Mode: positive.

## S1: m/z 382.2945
85.0285/1000 = C4H5O2+
69.0701/398 = C5H9+
86.0318/212
60.0811/174 = C3H10N+
70.0733/106
81.0700/86 = C6H9+
55.0546/81 = C4H7+
57.0339/73 = C3H5O+
67.0544/70 = C5H7+
109.1014/63 = C8H13+
53.0026/63
84.0808/49
58.0655/48
110.1046/36
95.0857/36 = C7H11+
92.0030/30
82.0734/30
123.1168/29 = C9H15+
Interpretation: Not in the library, but it fragments like CAR 18:2 offset by -42.0470 = -C3H6. Ion C22H40NO4+, neutral C22H39NO4. The scaffold is a hypothesis. RT 5.3 min. CE 53.

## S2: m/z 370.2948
85.0285/1000 = C4H5O2+
86.0318/235
60.0811/97 = C3H10N+
57.0338/52 = C3H5O+
55.0546/33
84.0808/31
69.0701/25
58.0655/22
67.0544/22
Interpretation: Ion formula C21H40NO4+; adduct and structure open. Likely class: Fatty Acyls. Estimated probability 1.00. RT 5.3 min. CE 53.

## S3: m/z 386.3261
85.0285/1000 = C4H5O2+
86.0318/204
60.0811/94 = C3H10N+
57.0339/63 = C3H5O+
92.0006/35
84.0806/34
58.0654/25
Interpretation: Ion formula C22H44NO4+; adduct and structure open. Likely class: Fatty Acyls. Estimated probability 1.00. RT 5.3 min. CE 53.

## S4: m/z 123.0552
123.0554/1000 = C6H7N2O+ (precursor)
80.0495/483 = C5H6N+ loss of HNCO
96.0443/129 = C5H6NO+ loss of HCN
95.0604/41
53.0389/39 = C4H5+ loss of C2H2N2O
78.0339/33 = C5H4N+ loss of CH3NO
111.9693/27
90.9950/25
70.0996/24
68.0496/23 = C4H6N+ loss of C2HNO
55.9127/21
Interpretation: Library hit: Nicotinamide; C6H6N2O; [M+H]+; NC(=O)c1cccnc1. Belongs to Pyridines and derivatives. RT 5.4 min. CE 53.

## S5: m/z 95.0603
54.0343/1000 = C3H4N+ loss of C2H3N
55.0421/25
95.0607/22 = C5H7N2+ (precursor)
Interpretation: Ion formula C5H7N2+; adduct and structure open. Estimated probability 0.97. RT 5.4 min. CE 53.

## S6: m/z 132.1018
132.1021/1000 = C6H14NO2+ (precursor)
58.0655/572 = C3H8N+ loss of C3H6O2
59.0733/183
86.0965/176 = C5H12N+ loss of CH2O2
72.0808/29 = C4H10N+ loss of C2H4O2
92.0002/28
115.0753/20
92.0056/19
86.0060/17
119.0679/15
55.0547/14
127.8787/13
88.9901/12
125.0496/12
Interpretation: Ion formula C6H14NO2+; adduct and structure open. Estimated probability 1.00. RT 5.4 min. CE 53.
Structure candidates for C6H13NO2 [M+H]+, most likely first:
Alanine betaine, CC(C(=O)[O-])[N+](C)(C)C (27%)
none of these (73%)

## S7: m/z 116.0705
88.0394/1000 = C3H6NO2+ loss of C2H4
70.0653/841 = C4H8N+ loss of CH2O2
71.0129/812 = C3H3O2+ loss of C2H7N
116.0710/265 = C5H10NO2+ (precursor)
92.0021/91
76.0495/61
105.1384/58
Interpretation: Ion C5H10NO2+, likely [M+H]+ of C5H9NO2; structure open. Estimated probability 0.97. RT 5.5 min. CE 53.

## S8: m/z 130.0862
88.0394/1000 = C3H6NO2+ loss of C3H6
71.0129/784 = C3H3O2+ loss of C3H9N
57.0703/150 = C4H9+ loss of C2H3NO2
74.0966/138 = C4H12N+ loss of C2O2
84.0807/70 = C5H10N+ loss of CH2O2
71.0606/55
60.0559/55
70.0652/53 = C4H8N+ loss of C2H4O2
70.0287/38
130.0863/33 = C6H12NO2+ (precursor)
53.0024/31
Interpretation: Ion C6H12NO2+, likely [M+H]+ of C6H11NO2; structure open. Estimated probability 0.95. RT 5.5 min. CE 53.
Structure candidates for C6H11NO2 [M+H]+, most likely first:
CC(C)NC(=O)C=CO (in silico) (9%)
3-propoxyprop-2-enamide, CCCOC=CC(N)=O (3%)
3-hydroxy-N-propylprop-2-enamide, CCCNC(=O)C=CO (3%)
none of these (85%)

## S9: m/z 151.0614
151.0616/1000 = C6H7N4O+ (precursor)
110.0350/131 = C4H4N3O+ loss of C2H3N
55.0295/70 = C2H3N2+ loss of C4H4N2O
82.0399/55 = C3H4N3+ loss of C3H3NO
133.0511/54 = C6H5N4+ loss of H2O
124.0505/42 = C5H6N3O+ loss of HCN
94.0401/39 = C4H4N3+ loss of C2H3NO
106.0403/30 = C5H4N3+ loss of CH3NO
69.0449/27 = C3H5N2+ loss of C3H2N2O
108.0556/26 = C5H6N3+ loss of HNCO
81.0449/19 = C4H5N2+ loss of C2H2N2O
79.0290/18 = C4H3N2+ loss of C2H4N2O
126.0666/16
67.0938/14
140.8533/13
68.0366/13
80.0040/12
Interpretation: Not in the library, but it fragments like Hypoxanthine (O=c1[nH]cnc2[nH]cnc12) offset by +14.0157 = +CH2. Formula C6H6N4O, [M+H]+. Treat the relationship as a lead only. RT 5.6 min. CE 53.

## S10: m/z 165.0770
165.0772/1000 = C7H9N4O+ (precursor)
69.0449/113 = C3H5N2+ loss of C4H4N2O
96.0555/63 = C4H6N3+ loss of C3H3NO
124.0505/54 = C5H6N3O+ loss of C2H3N
113.0690/50
77.0911/49
123.0555/49 = C6H7N2O+ loss of CH2N2
Interpretation: Ion formula C7H9N4O+; adduct and structure open. Likely class: Imidazopyrimidines. Estimated probability 0.96. RT 5.7 min. CE 53.

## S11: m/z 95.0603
54.0343/1000 = C3H4N+ loss of C2H3N
95.0604/23 = C5H7N2+ (precursor)
55.0421/21
Interpretation: Ion formula C5H7N2+; adduct and structure open. Estimated probability 1.00. RT 5.8 min. CE 53.

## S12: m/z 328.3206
72.0808/1000 = C4H10N+
328.3224/743 = C20H42NO2+ (precursor)
92.0034/412
70.0654/177 = C4H8N+
57.0703/163 = C4H9+
90.0918/158 = C4H12NO+
286.7593/106
302.2094/105
95.0859/102 = C7H11+
97.9190/96
199.7764/90
283.2648/88
61.9869/83
Interpretation: Ion C20H42NO2+, likely [M+H]+ of C20H41NO2; structure open. Likely class: Fatty Acyls. Estimated probability 0.94. RT 5.8 min. CE 53.
Structure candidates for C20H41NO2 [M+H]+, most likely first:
2-(dimethylamino)ethyl hexadecanoate, CCCCCCCCCCCCCCCC(=O)OCCN(C)C (16%)
1-(dimethylamino)ethyl hexadecanoate, CCCCCCCCCCCCCCCC(=O)OC(C)N(C)C (9%)
none of these (75%)

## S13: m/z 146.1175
86.0965/1000 = C5H12N+ loss of C2H4O2
87.0441/543 = C4H7O2+ loss of C3H9N
69.0701/171 = C5H9+ loss of C2H7NO2
146.1177/108 = C7H16NO2+ (precursor)
62.9292/51
58.0655/31
60.0811/28
57.0576/26
100.9003/21
Interpretation: Ion formula C7H16NO2+; adduct and structure open. Likely class: Carboxylic acids and derivatives. Estimated probability 1.00. RT 5.9 min. CE 53.

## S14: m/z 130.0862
88.0394/1000 = C3H6NO2+ loss of C3H6
71.0129/790 = C3H3O2+ loss of C3H9N
84.0810/163 = C5H10N+ loss of CH2O2
74.0965/158 = C4H12N+ loss of C2O2
57.0702/149 = C4H9+ loss of C2H3NO2
89.1154/122
60.0560/104
70.0652/93 = C4H8N+ loss of C2H4O2
130.0864/87 = C6H12NO2+ (precursor)
71.0606/86
123.8323/68
53.9564/60
Interpretation: Ion C6H12NO2+, likely [M+H]+ of C6H11NO2; structure open. Estimated probability 0.93. RT 5.9 min. CE 53.
Structure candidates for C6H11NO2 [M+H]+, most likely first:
CC(C)NC(=O)C=CO (in silico) (9%)
3-propoxyprop-2-enamide, CCCOC=CC(N)=O (3%)
3-hydroxy-N-propylprop-2-enamide, CCCNC(=O)C=CO (3%)
none of these (85%)

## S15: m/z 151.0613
151.0615/1000 = C6H7N4O+ (precursor)
110.0349/121 = C4H4N3O+ loss of C2H3N
133.0509/52 = C6H5N4+ loss of H2O
55.0293/43 = C2H3N2+ loss of C4H4N2O
82.0399/39 = C3H4N3+ loss of C3H3NO
124.0507/34 = C5H6N3O+ loss of HCN
94.0400/30 = C4H4N3+ loss of C2H3NO
87.0041/28
108.0559/23 = C5H6N3+ loss of HNCO
69.0449/19 = C3H5N2+ loss of C3H2N2O
79.0288/19 = C4H3N2+ loss of C2H4N2O
92.0028/18
67.0293/17 = C3H3N2+ loss of C3H4N2O
92.9021/14
60.0629/13
Interpretation: Ion formula C6H7N4O+; adduct and structure open. Likely class: Imidazopyrimidines. Estimated probability 1.00. RT 5.9 min. CE 53.

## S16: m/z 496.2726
496.2730/1000 = C26H42NO6S+ (precursor)
126.0220/238 = C2H8NO3S+
91.0544/216 = C7H7+
105.0699/179 = C8H9+
478.2630/159 = C26H40NO5S+ loss of H2O
79.0542/133 = C6H7+
128.0621/127 = C10H8+•
142.0779/122 = C11H10+•
157.1012/111 = C12H13+
155.0854/102 = C12H11+
67.0544/99 = C5H7+
129.0697/97 = C10H9+
141.0699/97 = C11H9+
209.1327/94 = C16H17+
143.0855/89 = C11H11+
169.1011/89 = C13H13+
119.0859/87 = C9H11+
93.0700/86 = C7H9+
Interpretation: Tentative composition C26H42NO6S+. Another ion of the same compound would help confirm this. Estimated probability 0.72. RT 6.0 min. CE 53.

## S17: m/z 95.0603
54.0342/1000 = C3H4N+ loss of C2H3N
95.0603/32 = C5H7N2+ (precursor)
55.0421/22
Interpretation: Ion formula C5H7N2+; adduct and structure open. Estimated probability 1.00. RT 6.2 min. CE 53.

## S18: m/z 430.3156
85.0285/1000 = C4H5O2+
430.3164/948 = C23H44NO6+ (precursor)
60.0812/157 = C3H10N+
92.0010/91
55.0546/78 = C4H7+
57.0338/72 = C3H5O+
81.0699/56 = C6H9+
67.0545/56 = C5H7+
58.0655/50 = C3H8N+
84.0810/49 = C5H10N+
93.0701/30
57.0703/29
Interpretation: Lipid: CAR 16:1;O2 (C23H43NO6, [M+H]+). RT 6.2 min. CE 53.

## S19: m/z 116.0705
70.0653/1000 = C4H8N+ loss of CH2O2
88.0393/690 = C3H6NO2+ loss of C2H4
71.0129/627 = C3H3O2+ loss of C2H7N
116.0713/196 = C5H10NO2+ (precursor)
92.0033/177
70.0291/50 = C3H4NO+ loss of C2H6O
Interpretation: Ion formula C5H10NO2+; adduct and structure open. May be an in-source fragment. Estimated probability 1.00. RT 6.2 min. CE 53.

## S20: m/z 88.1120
71.0857/1000 = C5H11+ loss of NH3
71.0128/407
88.1122/365 = C5H14N+ (precursor)
53.0026/125
70.0651/42
55.0547/34
Interpretation: Ion formula C5H14N+; adduct and structure open. Likely class: Organonitrogen compounds. Estimated probability 0.93. RT 6.3 min. CE 53.

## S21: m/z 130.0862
70.0653/1000 = C4H8N+ loss of C2H4O2
88.0394/277 = C3H6NO2+ loss of C3H6
71.0129/202 = C3H3O2+ loss of C3H9N
130.0865/200 = C6H12NO2+ (precursor)
57.0703/63 = C4H9+ loss of C2H3NO2
74.0965/51 = C4H12N+ loss of C2O2
84.0808/40 = C5H10N+ loss of CH2O2
71.0605/28
92.0048/28
60.0559/23
Interpretation: Ion formula C6H12NO2+; adduct and structure open. May be an in-source fragment. Estimated probability 1.00. RT 6.3 min. CE 53.

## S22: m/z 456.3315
85.0285/1000 = C4H5O2+
86.0316/173
60.0810/146 = C3H10N+
81.0698/124 = C6H9+
92.0015/123
67.0544/119 = C5H7+
79.0542/103 = C6H7+
57.0339/81 = C3H5O+
55.0545/61 = C4H7+
91.0545/60 = C7H7+
93.0699/59 = C7H9+
68.0576/59
94.0732/54
95.0857/50 = C7H11+
69.0700/42 = C5H9+
84.0809/40 = C5H10N+
358.4045/39
226.8428/39
Interpretation: acylcarnitine; CAR 18:2;O2; C25H45NO6; [M+H]+. Only the carbons, unsaturation and extra oxygens of the chain are known. RT 6.3 min. CE 53.

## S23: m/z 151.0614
151.0616/1000 = C6H7N4O+ (precursor)
110.0351/150 = C4H4N3O+ loss of C2H3N
133.0507/66 = C6H5N4+ loss of H2O
55.0294/65 = C2H3N2+ loss of C4H4N2O
82.0400/46 = C3H4N3+ loss of C3H3NO
94.0401/40 = C4H4N3+ loss of C2H3NO
92.0042/38
106.0404/34 = C5H4N3+ loss of CH3NO
69.0448/28 = C3H5N2+ loss of C3H2N2O
124.0506/27 = C5H6N3O+ loss of HCN
87.0042/23
108.0559/23 = C5H6N3+ loss of HNCO
67.0291/22 = C3H3N2+ loss of C3H4N2O
72.9371/18
81.0449/16 = C4H5N2+ loss of C2H2N2O
79.0296/14 = C4H3N2+ loss of C2H4N2O
Interpretation: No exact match. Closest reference: Hypoxanthine, O=c1[nH]cnc2[nH]cnc12 ([M+H]+ 137.0458), shifted by +14.0157 (+CH2). So [M+H]+ of C6H6N4O. The link is tentative. RT 6.3 min. CE 53.

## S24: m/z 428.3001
85.0285/1000 = C4H5O2+
60.0810/177 = C3H10N+
91.0543/165 = C7H7+
86.0319/143
93.0699/116 = C7H9+
121.1013/84 = C9H13+
79.0544/82 = C6H7+
92.0045/73
335.8038/69
55.0547/69 = C4H7+
67.0546/66 = C5H7+
91.9998/63
212.9531/59
117.0930/54
75.0479/53
72.0808/51 = C4H10N+
Interpretation: Lipid: CAR 16:2;O2 (C23H41NO6, [M+H]+). RT 6.4 min. CE 53.

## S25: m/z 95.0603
54.0343/1000 = C3H4N+ loss of C2H3N
55.0421/27
Interpretation: Ion formula C5H7N2+; adduct and structure open. Estimated probability 1.00. RT 6.5 min. CE 53.

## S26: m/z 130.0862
86.0965/1000 = C5H12N+ loss of CO2
92.0058/317
91.9992/259
72.0808/191 = C4H10N+ loss of C2H2O2
101.9984/81
100.9513/77
62.0794/73
Interpretation: Ion formula C6H12NO2+; adduct and structure open. May be an in-source fragment. Estimated probability 1.00. RT 6.6 min. CE 53.

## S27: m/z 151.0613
151.0616/1000 = C6H7N4O+ (precursor)
110.0351/132 = C4H4N3O+ loss of C2H3N
92.0014/62 = C4N2O+•
133.0508/58 = C6H5N4+ loss of H2O
94.0401/49 = C4H4N3+ loss of C2H3NO
55.0294/41 = C2H3N2+ loss of C4H4N2O
124.0507/35 = C5H6N3O+ loss of HCN
81.0449/29 = C4H5N2+ loss of C2H2N2O
82.0401/28 = C3H4N3+ loss of C3H3NO
110.0200/25
108.0559/25 = C5H6N3+ loss of HNCO
106.0404/17 = C5H4N3+ loss of CH3NO
128.8502/17
67.0291/16 = C3H3N2+ loss of C3H4N2O
87.0043/15
69.0447/14 = C3H5N2+ loss of C3H2N2O
58.9194/13
66.9039/13
Interpretation: Ion formula C6H7N4O+; adduct and structure open. Likely class: Imidazopyrimidines. Estimated probability 1.00. RT 6.7 min. CE 53.

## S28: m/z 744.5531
605.5443/1000
67.0545/590 = C5H7+
81.0700/382 = C6H9+
55.0546/336 = C4H7+
57.0702/261 = C4H9+
95.0856/207 = C7H11+
79.0543/184 = C6H7+
69.0701/151 = C5H9+
71.0856/113 = C5H11+
93.0701/105 = C7H9+
91.0544/102 = C7H7+
68.0578/101
604.5421/97 = C35H75NO4P+ loss of C6H4O4
82.0733/81
53.0026/79 = C3HO+
603.5307/67
65.0389/60 = C5H5+
83.0857/57 = C6H11+
Interpretation: Ion formula C41H79NO8P+; adduct and structure open. Likely class: Glycerophospholipids. Estimated probability 0.92. RT 6.8 min. CE 53.

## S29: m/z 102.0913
58.0655/1000 = C3H8N+ loss of C2H4O
69.0223/24
60.0810/24
91.9124/23
Interpretation: Ion formula C5H12NO+; adduct and structure open. Estimated probability 1.00. RT 6.8 min. CE 53.

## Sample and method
Instrument: Thermo Q Exactive Orbitrap
Preparation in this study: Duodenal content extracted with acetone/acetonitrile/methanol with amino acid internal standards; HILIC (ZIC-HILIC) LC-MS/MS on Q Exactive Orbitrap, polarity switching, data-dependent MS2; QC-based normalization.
Run type: pooled QC
This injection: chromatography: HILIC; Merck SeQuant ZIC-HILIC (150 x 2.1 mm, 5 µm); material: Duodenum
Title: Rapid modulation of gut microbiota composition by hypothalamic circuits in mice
